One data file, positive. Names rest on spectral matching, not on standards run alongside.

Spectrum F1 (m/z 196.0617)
196.0601: 67 = C9H10NO4+ (precursor), 165.0649: 4, 150.0545: 3, 124.0392: 100 = C6H6NO2+ loss of C3H4O2, 106.0280: 4 = C6H4NO+ loss of C3H6O3, 80.0487: 6 = C5H6N+, 78.0343: 3, 73.0281: 46 = C3H5O2+, 55.0179: 4 = C3H3O+, 45.0331: 14 = C2H5O+, 43.0175: 6 = C2H3O+
Assignment: C9H10NO4+; most likely C9H10NO4 as [M]+. No structure assigned. (p = 0.79). Observed at 14.3 min.
Possible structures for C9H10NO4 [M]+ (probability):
  O=C(O)CC[n+]1cccc(C(=O)O)c1 (in silico): 17%
  O=C(O)CC[n+]1ccc(C(=O)O)cc1 (in silico): 6%
  something else: 77%

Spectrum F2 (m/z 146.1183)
146.1176: 7 = C7H16NO2+ (precursor), 100.0756: 6, 87.0440: 100 = C4H7O2+ loss of C3H9N, 60.0806: 42 = C3H10N+ protonated trimethylamine, 58.0649: 3 = C3H8N+ dimethyliminium, 45.0574: 2, 45.0332: 35 = C2H5O+, 43.0176: 49 = C2H3O+
Assignment: Level 2: Deoxycarnitine | C7H15NO2 | [M+H]+ | C[N+](C)(C)CCCC(=O)[O-] Stereochemistry is not determined. Observed at 14.8 min.

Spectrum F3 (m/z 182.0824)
118.0632: 3, 117.0573: 3, 109.0767: 4, 107.0493: 17 = C7H7O+ loss of C2H5NO2, 95.0488: 18 = C6H7O+ loss of C3H5NO2, 91.0538: 100 = C7H7+ loss of C2H5NO3, 80.0500: 3, 79.0541: 5 = C6H7+, 77.0383: 71 = C6H5+, 67.0529: 4, 65.0383: 36 = C5H5+, 55.0182: 4, 53.0395: 4, 51.0221: 5 = C4H3+
Assignment: Composition C9H12NO3+; not identified further. (p = 1.00). Observed at 14.9 min.

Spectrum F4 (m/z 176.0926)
130.0860: 38 = C6H12NO2+ loss of CH2O2, 118.0868: 28 = C5H12NO2+ loss of C2H2O2, 116.0696: 18 = C5H10NO2+ loss of C2H4O2, 112.0752: 88 = C6H10NO+ loss of CH2O2 + H2O, 98.0595: 35 = C5H8NO+ loss of C2H6O3, 87.0439: 100 = C4H7O2+ loss of C3H7NO2, 86.0599: 6 = C4H8NO+ loss of C3H6O3, 84.0806: 25 = C5H10N+ loss of C2H4O4, 70.0653: 12 = C4H8N+, 69.0336: 23 = C4H5O+, 58.0651: 6 = C3H8N+, 45.0328: 29 = C2H5O+, 44.0488: 36 = C2H6N+, 43.0173: 48 = C2H3O+
Assignment: C7H14NO4+; most likely C7H13NO4 as [M+H]+. No structure assigned. (p = 0.97). Observed at 15.0 min.
Possible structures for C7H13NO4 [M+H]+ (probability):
  4-(1-carboxyethylamino)butanoic acid, CC(NCCCC(=O)O)C(=O)O: 11%
  something else: 89%

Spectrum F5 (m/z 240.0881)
122.0594: 5 = C7H8NO+, 122.0228: 9 = C6H4NO2+, 94.0283: 100 = C5H4NO+, 93.0573: 2, 83.0506: 2, 66.0329: 2, 59.0491: 19 = C3H7O+, 55.0541: 67 = C4H7+, 43.0173: 9 = C2H3O+
Assignment: C11H14NO5+; most likely C11H13NO5 as [M+H]+. No structure assigned. Likely class: Pyridines and derivatives. (p = 0.99). Observed at 15.5 min.

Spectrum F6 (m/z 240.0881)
240.0866: 5 = C11H14NO5+ (precursor), 194.0804: 2, 140.0346: 19 = C6H6NO3+, 122.0236: 100 = C6H4NO2+, 101.0594: 24 = C5H9O2+, 94.0283: 15 = C5H4NO+, 83.0490: 15 = C5H7O+, 59.0491: 8 = C3H7O+, 55.0541: 40 = C4H7+, 43.0173: 5 = C2H3O+
Assignment: C11H14NO5+; most likely C11H13NO5 as [M+H]+. No structure assigned. (p = 0.82). Observed at 16.0 min.

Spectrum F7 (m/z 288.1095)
288.1075: 100 = C12H18NO7+ (precursor), 242.1004: 1, 228.0856: 2 = C10H14NO5+ loss of C2H4O2, 198.0775: 1, 168.0653: 1, 138.0546: 1, 126.0548: 37 = C6H8NO2+, 116.0709: 2 = C5H10NO2+, 108.0439: 38 = C6H6NO+, 99.0451: 2, 85.0277: 2 = C4H5O2+, 73.0281: 2 = C3H5O2+, 57.0330: 1, 45.0325: 2 = C2H5O+
Assignment: C12H18NO7+; most likely C12H17NO7 as [M+H]+. No structure assigned. (p = 0.94). Observed at 16.3 min.

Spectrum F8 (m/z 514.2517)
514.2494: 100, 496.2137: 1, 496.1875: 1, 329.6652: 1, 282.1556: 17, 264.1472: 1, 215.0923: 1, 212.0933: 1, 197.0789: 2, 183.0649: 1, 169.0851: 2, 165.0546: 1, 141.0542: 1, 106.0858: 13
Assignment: Not annotated. Observed at 17.6 min.

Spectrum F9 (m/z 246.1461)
130.0510: 7, 100.0750: 30 = C5H10NO+, 85.0279: 7 = C4H5O2+, 84.0811: 18 = C5H10N+, 84.0440: 100 = C4H6NO+, 83.0486: 5 = C5H7O+, 82.0645: 5 = C5H8N+, 82.0284: 6 = C4H4NO+, 57.0690: 6 = C4H9+, 57.0329: 7 = C3H5O+, 56.0488: 87 = C3H6N+, 55.0538: 10 = C4H7+, 44.0492: 6 = C2H6N+, 41.0377: 7 = C3H5+
Assignment: C10H20N3O4+; most likely C10H19N3O4 as [M+H]+. No structure assigned. (p = 0.99). Observed at 17.9 min.
Possible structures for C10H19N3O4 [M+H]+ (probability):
  5-amino-2-(5-aminopentanoylamino)-5-oxopentanoic acid, NCCCCC(=O)NC(CCC(N)=O)C(=O)O (in silico): 20%
  something else: 80%

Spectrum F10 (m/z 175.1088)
175.1085: 10 = C7H15N2O3+ (precursor), 158.0811: 100 = C7H12NO3+ loss of NH3, 112.0756: 10 = C6H10NO+ loss of CH5NO2, 100.0753: 17 = C5H10NO+ loss of C2H5NO2, 83.0492: 3, 76.0387: 9 = C2H6NO2+ loss of C5H9NO, 75.0259: 6, 55.0540: 5 = C4H7+
Assignment: C7H15N2O3+; most likely C7H14N2O3 as [M+H]+. No structure assigned. (p = 0.99). Observed at 17.9 min.
Possible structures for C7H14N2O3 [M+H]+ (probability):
  2-(5-aminopentanoylamino)acetic acid, NCCCCC(=O)NCC(=O)O (in silico): 22%
  something else: 78%

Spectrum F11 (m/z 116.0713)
116.0714: 20 = C5H10NO2+ (precursor), 98.0604: 100 = C5H8NO+ loss of H2O, 87.0436: 3, 73.0271: 3, 70.0650: 57 = C4H8N+ loss of CH2O2, 69.0348: 5, 60.0550: 2, 58.0654: 8 = C3H8N+ loss of C2H2O2, 57.0314: 2, 56.0490: 78 = C3H6N+ loss of C2H4O2, 55.0532: 11 = C4H7+ loss of CH3NO2, 55.0178: 69 = C3H3O+ loss of C2H7NO, 44.0488: 4, 43.0162: 5
Assignment: C5H10NO2+; most likely C5H9NO2 as [M+H]+. No structure assigned. (p = 0.94). Observed at 18.5 min.
Possible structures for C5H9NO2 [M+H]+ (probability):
  5-(hydroxymethyl)pyrrolidin-2-one, O=C1CCC(CO)N1: 7%
  5-iminopentanoic acid, N=CCCCC(=O)O: 4%
  something else: 89%

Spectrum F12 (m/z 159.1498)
159.1485: 84 = C8H19N2O+ (precursor), 142.1226: 96 = C8H16NO+ loss of NH3, 114.0919: 2, 114.0667: 7, 103.1229: 12 = C5H15N2+ loss of C3H4O, 86.0963: 100 = C5H12N+ loss of C3H7NO, 86.0606: 36 = C4H8NO+ loss of C4H11N, 84.0803: 3, 74.0584: 3, 69.0701: 5 = C5H9+ loss of C3H10N2O, 69.0347: 2, 57.0333: 4 = C3H5O+
Assignment: C3:0 Cadaverine, C8H18N2O, [M+H]+, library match (level 2). SMILES CCC(=O)NCCCCCN No standard was run, so an isomer is possible. Observed at 20.1 min.

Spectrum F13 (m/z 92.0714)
92.0701: 100 = C3H10NO2+ (precursor), 74.0598: 67 = C3H8NO+ loss of H2O, 56.0492: 85 = C3H6N+ loss of 2 H2O, 45.0341: 3, 44.0489: 40 = C2H6N+ loss of CH4O2
Assignment: C3H10NO2+; most likely C3H9NO2 as [M+H]+. No structure assigned. Likely class: Organooxygen compounds. (p = 1.00). Observed at 23.6 min.
Possible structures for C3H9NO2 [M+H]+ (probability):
  Serinol, NC(CO)CO: 27%
  3-aminopropane-1,2-diol, NCC(O)CO: 27%
  2-aminopropane-1,1-diol, CC(N)C(O)O: 4%
  something else: 42%

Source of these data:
Organism: Mus musculus
Mass spectrometer: Agilent 6545 series quadrupole
Treatment: naive, no treatment
Time: day 0
Strain: C57BL/6
Material: feces
Mouse group: C
Study: Microbe-metabolite associations linked to the rebounding murine gut microbiome post-colonization with vancomycin resistant Enterococcus faecium
